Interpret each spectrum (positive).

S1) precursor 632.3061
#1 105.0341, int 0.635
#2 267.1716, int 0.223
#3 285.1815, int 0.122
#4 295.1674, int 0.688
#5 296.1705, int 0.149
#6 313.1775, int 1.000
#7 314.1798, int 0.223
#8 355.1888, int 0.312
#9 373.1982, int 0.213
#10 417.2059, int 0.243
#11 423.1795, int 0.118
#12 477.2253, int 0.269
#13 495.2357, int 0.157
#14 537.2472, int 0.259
The ion is C33H46NO11+. Confidence 1.00. Elutes at 1.9 min.
Assigned peaks: 537.2472 = C31H37O8+; 495.2357 = C29H35O7+; 423.1795 = C25H27O6+; 373.1982 = C22H29O5+; 355.1888 = C22H27O4+; 313.1775 = C20H25O3+; 295.1674 = C20H23O2+; 285.1815 = C19H25O2+; 267.1716 = C19H23O+; 105.0341 = C7H5O+

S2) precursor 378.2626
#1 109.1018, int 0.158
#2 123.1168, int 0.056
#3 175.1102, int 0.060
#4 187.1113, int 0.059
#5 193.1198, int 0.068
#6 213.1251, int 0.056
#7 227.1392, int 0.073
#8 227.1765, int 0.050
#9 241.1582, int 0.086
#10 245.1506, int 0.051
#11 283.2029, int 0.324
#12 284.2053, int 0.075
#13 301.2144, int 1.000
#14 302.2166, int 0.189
Ion C22H36NO4+, likely [M+NH4]+ of C22H32O4; structure open. Confidence 0.94. Elutes at 2.0 min.
Assigned peaks: 301.2144 = C20H29O2+; 283.2029 = C20H27O+; 245.1506 = C16H21O2+; 227.1765 = C17H23+; 193.1198 = C12H17O2+; 187.1113 = C13H15O+; 175.1102 = C12H15O+; 123.1168 = C9H15+; 109.1018 = C8H13+

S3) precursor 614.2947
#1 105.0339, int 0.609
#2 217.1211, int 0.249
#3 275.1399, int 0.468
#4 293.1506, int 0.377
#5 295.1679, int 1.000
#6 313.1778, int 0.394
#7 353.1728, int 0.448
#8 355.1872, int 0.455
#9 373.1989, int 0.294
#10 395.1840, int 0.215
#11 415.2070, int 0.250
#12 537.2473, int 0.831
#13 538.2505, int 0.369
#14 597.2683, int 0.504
Ion C33H44NO10+, likely [M+NH4]+ of C33H40O10; structure open. Confidence 0.97. Elutes at 2.0 min.
Assigned peaks: 597.2683 = C33H41O10+; 537.2473 = C31H37O8+; 415.2070 = C24H31O6+; 395.1840 = C24H27O5+; 373.1989 = C22H29O5+; 355.1872 = C22H27O4+; 353.1728 = C22H25O4+; 313.1778 = C20H25O3+; 295.1679 = C20H23O2+; 293.1506 = C20H21O2+; 275.1399 = C20H19O+; 217.1211 = C14H17O2+; 105.0339 = C7H5O+

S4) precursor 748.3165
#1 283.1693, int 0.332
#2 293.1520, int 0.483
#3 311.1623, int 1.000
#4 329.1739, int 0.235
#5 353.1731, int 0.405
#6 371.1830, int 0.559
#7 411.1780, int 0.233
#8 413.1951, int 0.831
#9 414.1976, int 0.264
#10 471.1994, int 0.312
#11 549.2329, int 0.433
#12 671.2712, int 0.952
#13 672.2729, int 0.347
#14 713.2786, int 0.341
Ion C37H50NO15+, likely [M+NH4]+ of C37H46O15; structure open. Confidence 0.98. Elutes at 2.0 min.
Assigned peaks: 713.2786 = C37H45O14+; 671.2712 = C35H43O13+; 549.2329 = C28H37O11+; 471.1994 = C26H31O8+; 413.1951 = C24H29O6+; 353.1731 = C22H25O4+; 329.1739 = C20H25O4+; 311.1623 = C20H23O3+; 293.1520 = C20H21O2+; 283.1693 = C19H23O2+

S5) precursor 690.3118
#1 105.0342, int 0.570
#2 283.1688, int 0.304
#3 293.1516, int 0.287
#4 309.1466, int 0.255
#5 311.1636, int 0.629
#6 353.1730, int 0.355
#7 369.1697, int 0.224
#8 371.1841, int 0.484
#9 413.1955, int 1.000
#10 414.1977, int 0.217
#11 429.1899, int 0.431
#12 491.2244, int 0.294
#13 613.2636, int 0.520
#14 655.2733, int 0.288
Ion C35H48NO13+, likely [M+NH4]+ of C35H44O13; structure open. Confidence 0.99. Elutes at 2.0 min.
Assigned peaks: 655.2733 = C35H43O12+; 613.2636 = C33H41O11+; 491.2244 = C26H35O9+; 429.1899 = C24H29O7+; 413.1955 = C24H29O6+; 371.1841 = C22H27O5+; 369.1697 = C22H25O5+; 353.1730 = C22H25O4+; 311.1636 = C20H23O3+; 309.1466 = C20H21O3+; 293.1516 = C20H21O2+; 283.1688 = C19H23O2+; 105.0342 = C7H5O+

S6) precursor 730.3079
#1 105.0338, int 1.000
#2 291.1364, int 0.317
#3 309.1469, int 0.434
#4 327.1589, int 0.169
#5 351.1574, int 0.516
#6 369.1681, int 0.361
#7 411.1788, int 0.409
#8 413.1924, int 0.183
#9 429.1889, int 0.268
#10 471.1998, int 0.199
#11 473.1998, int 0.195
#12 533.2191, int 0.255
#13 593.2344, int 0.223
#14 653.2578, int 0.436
The ion is C37H48NO14+. Confidence 1.00. Elutes at 2.0 min.
Assigned peaks: 653.2578 = C35H41O12+; 593.2344 = C33H37O10+; 471.1998 = C26H31O8+; 429.1889 = C24H29O7+; 413.1924 = C24H29O6+; 411.1788 = C24H27O6+; 369.1681 = C22H25O5+; 351.1574 = C22H23O4+; 327.1589 = C20H23O4+; 309.1469 = C20H21O3+; 291.1364 = C20H19O2+; 105.0338 = C7H5O+

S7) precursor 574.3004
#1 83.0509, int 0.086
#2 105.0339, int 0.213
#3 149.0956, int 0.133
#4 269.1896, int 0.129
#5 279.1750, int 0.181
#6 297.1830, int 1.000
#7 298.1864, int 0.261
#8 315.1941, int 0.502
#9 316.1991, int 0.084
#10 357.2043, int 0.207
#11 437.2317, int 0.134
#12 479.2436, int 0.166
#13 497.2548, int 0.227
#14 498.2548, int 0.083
Ion C31H44NO9+, likely [M+NH4]+ of C31H40O9; structure open. Confidence 0.98. Elutes at 2.0 min.
Assigned peaks: 497.2548 = C29H37O7+; 479.2436 = C29H35O6+; 437.2317 = C27H33O5+; 357.2043 = C22H29O4+; 315.1941 = C20H27O3+; 297.1830 = C20H25O2+; 279.1750 = C20H23O+; 269.1896 = C19H25O+; 149.0956 = C10H13O+; 105.0339 = C7H5O+

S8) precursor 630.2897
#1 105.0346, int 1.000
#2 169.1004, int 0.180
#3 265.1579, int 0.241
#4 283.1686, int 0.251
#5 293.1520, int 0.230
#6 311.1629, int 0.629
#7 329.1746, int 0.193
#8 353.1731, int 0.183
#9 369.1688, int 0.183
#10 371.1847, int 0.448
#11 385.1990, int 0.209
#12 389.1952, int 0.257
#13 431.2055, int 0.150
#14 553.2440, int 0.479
Ion C33H44NO11+, likely [M+NH4]+ of C33H40O11; structure open. Confidence 1.00. Elutes at 2.2 min.
Assigned peaks: 553.2440 = C31H37O9+; 431.2055 = C24H31O7+; 389.1952 = C22H29O6+; 385.1990 = C23H29O5+; 371.1847 = C22H27O5+; 369.1688 = C22H25O5+; 353.1731 = C22H25O4+; 329.1746 = C20H25O4+; 311.1629 = C20H23O3+; 293.1520 = C20H21O2+; 283.1686 = C19H23O2+; 265.1579 = C19H21O+; 169.1004 = C13H13+; 105.0346 = C7H5O+

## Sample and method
Organism or sample type: Euphorbia segetalis
Instrument: Maxis II q-TOF
Preparation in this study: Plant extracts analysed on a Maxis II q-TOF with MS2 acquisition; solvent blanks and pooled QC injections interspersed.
Material: stem
Data set: Various plant parts
Keywords: Euphorbia, LC-MS
